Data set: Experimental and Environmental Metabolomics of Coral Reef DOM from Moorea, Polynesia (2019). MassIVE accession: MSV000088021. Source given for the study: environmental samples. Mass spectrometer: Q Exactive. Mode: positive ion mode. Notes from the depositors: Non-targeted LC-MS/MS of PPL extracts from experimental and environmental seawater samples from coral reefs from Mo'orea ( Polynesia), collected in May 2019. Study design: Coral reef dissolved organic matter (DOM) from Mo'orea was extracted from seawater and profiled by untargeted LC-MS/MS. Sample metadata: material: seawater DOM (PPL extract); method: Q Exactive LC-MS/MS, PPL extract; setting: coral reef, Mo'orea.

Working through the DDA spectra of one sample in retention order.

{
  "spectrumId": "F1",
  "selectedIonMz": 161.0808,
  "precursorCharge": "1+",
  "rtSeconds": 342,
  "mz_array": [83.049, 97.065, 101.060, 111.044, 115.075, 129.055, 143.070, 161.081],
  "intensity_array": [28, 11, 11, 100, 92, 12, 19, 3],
  "ion": ["C5H7O+ (C2H6O3 lost)", "C6H9O+ (CH2O2 + H2O lost)", "C5H9O2+ (C2H4O2 lost)", "C6H7O2+ (CH6O2 lost)", "C6H11O2+ (CH2O2 lost)", "", "C7H11O3+ (H2O lost)", "precursor"]
}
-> Ion formula C7H13O4+; adduct and structure open. May be an in-source fragment.

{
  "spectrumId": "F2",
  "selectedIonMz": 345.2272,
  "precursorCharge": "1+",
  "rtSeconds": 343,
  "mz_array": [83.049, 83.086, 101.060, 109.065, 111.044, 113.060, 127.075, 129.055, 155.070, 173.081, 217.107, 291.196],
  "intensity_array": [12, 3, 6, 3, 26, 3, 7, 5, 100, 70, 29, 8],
  "ion": ["C5H7O+", "", "C5H9O2+", "", "C6H7O2+", "", "C7H11O2+", "", "C8H11O3+", "C8H13O4+", "C10H17O5+", "C18H27O3+ (3 H2O lost)"]
}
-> Ion C18H33O6+, likely [M+H]+ of C18H32O6; structure open.

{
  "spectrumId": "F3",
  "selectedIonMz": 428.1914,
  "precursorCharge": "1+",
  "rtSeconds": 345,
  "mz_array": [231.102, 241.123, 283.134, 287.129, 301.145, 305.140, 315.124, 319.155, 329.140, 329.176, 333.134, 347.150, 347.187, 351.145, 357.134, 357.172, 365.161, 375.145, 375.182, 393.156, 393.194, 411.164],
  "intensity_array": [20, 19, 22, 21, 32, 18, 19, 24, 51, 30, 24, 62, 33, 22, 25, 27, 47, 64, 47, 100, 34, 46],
  "ion": ["C14H15O3+", "", "C18H19O3+", "", "", "", "C18H19O5+", "", "C19H21O5+ (CH9NO4 lost)", "", "C18H21O6+ (C2H9NO3 lost)", "C19H23O6+ (CH7NO3 lost)", "", "C18H23O7+ (C2H7NO2 lost)", "C20H21O6+ (H9NO3 lost)", "", "", "C20H23O7+ (2 H2O + NH3 lost)", "", "C20H25O8+ (H2O + NH3 lost)", "", "C20H27O9+ (NH3 lost)"]
}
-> Ion C20H30NO9+, likely [M+NH4]+ of C20H26O9; structure open.

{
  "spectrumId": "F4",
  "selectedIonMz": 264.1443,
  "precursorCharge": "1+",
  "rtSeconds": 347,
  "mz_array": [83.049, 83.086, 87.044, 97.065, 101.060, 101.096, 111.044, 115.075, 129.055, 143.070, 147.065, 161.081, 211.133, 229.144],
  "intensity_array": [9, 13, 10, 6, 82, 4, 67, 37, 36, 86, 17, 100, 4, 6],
  "ion": ["C5H7O+", "C6H11+", "C4H7O2+", "C6H9O+", "C5H9O2+", "", "C6H7O2+", "C6H11O2+", "", "C7H11O3+", "C6H11O4+", "C7H13O4+", "", ""]
}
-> Ion formula C11H22NO6+; adduct and structure open.

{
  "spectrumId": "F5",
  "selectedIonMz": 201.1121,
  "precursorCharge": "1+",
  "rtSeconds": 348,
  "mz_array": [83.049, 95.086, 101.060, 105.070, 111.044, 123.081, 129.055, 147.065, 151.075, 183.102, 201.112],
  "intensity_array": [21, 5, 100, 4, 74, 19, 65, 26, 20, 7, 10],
  "ion": ["C5H7O+", "C7H11+", "C5H9O2+", "C8H9+ (C2H8O4 lost)", "C6H7O2+ (C4H10O2 lost)", "C8H11O+ (C2H6O3 lost)", "", "C6H11O4+ (C4H6 lost)", "C9H11O2+ (CH6O2 lost)", "C10H15O3+ (H2O lost)", "precursor"]
}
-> Ion formula C10H17O4+; adduct and structure open.

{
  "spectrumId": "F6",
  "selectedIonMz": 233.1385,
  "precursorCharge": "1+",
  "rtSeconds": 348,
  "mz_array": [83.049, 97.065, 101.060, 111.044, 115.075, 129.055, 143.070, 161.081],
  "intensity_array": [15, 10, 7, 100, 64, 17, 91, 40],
  "ion": ["C5H7O+", "C6H9O+", "C5H9O2+", "C6H7O2+", "C6H11O2+", "", "C7H11O3+ (C4H10O2 lost)", "C7H13O4+ (C4H8O lost)"]
}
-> Ion C11H21O5+, likely [M+H]+ of C11H20O5; structure open.
Chance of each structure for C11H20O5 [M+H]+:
- 6-O-(4-hydroxybutyl) 1-O-methyl hexanedioate, COC(=O)CCCCC(=O)OCCCCO 0.15
- 7-(4-hydroxybutoxy)-7-oxoheptanoic acid, O=C(O)CCCCCC(=O)OCCCCO 0.15
- neopentyl glycol adipate, CC(C)(CO)COC(=O)CCCCC(=O)O 0.03
- none of these 0.67

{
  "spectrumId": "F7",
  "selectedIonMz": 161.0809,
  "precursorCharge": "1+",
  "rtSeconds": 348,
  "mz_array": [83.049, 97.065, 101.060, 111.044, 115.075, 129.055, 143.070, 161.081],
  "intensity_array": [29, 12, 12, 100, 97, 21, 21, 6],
  "ion": ["C5H7O+ (C2H6O3 lost)", "C6H9O+ (CH2O2 + H2O lost)", "C5H9O2+ (C2H4O2 lost)", "C6H7O2+ (CH6O2 lost)", "C6H11O2+ (CH2O2 lost)", "", "C7H11O3+ (H2O lost)", "precursor"]
}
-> Ion formula C7H13O4+; adduct and structure open. May be an in-source fragment.

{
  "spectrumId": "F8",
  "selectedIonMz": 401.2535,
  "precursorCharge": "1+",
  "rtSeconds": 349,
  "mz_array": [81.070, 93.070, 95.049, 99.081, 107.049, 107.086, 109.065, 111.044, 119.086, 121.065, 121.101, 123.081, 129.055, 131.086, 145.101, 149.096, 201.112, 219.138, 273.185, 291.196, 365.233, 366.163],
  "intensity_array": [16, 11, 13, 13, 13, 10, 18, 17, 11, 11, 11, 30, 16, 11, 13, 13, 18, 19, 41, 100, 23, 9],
  "ion": ["C6H9+", "C7H9+", "C6H7O+", "C6H11O+", "C7H7O+", "C8H11+", "C7H9O+", "C6H7O2+", "C9H11+", "C8H9O+", "C9H13+", "C8H11O+", "", "C10H11+", "C11H13+", "C10H13O+", "C10H17O4+", "C14H19O2+", "C18H25O2+", "C18H27O3+", "C21H33O5+ (2 H2O lost)", ""]
}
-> Ion formula C21H37O7+; adduct and structure open.
